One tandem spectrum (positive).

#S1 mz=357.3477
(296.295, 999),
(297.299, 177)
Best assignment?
C21H45N2O2+; most likely C21H44N2O2 as [M+H]+. No structure assigned. Confidence 0.97. Retention 276 s.
Structure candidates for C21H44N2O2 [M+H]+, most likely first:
- 3-(hexadecanoylamino)-N,N-dimethylpropan-1-amine oxide, CCCCCCCCCCCCCCCC(=O)NCCC[N+](C)(C)[O-]: 49%
- N-[3-(2-hydroxyethylamino)propyl]hexadecanamide, CCCCCCCCCCCCCCCC(=O)NCCCNCCO: 4%
- N-[2-(2-hydroxyethylamino)ethyl]heptadecanamide, CCCCCCCCCCCCCCCCC(=O)NCCNCCO: 3%
- none of these: 44%
Fragment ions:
- 296.295 C19H38NO+ (C2H7NO lost)

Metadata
Mass spectrometer: Q Exactive Plus
Sample: run type: pooled QC
Project: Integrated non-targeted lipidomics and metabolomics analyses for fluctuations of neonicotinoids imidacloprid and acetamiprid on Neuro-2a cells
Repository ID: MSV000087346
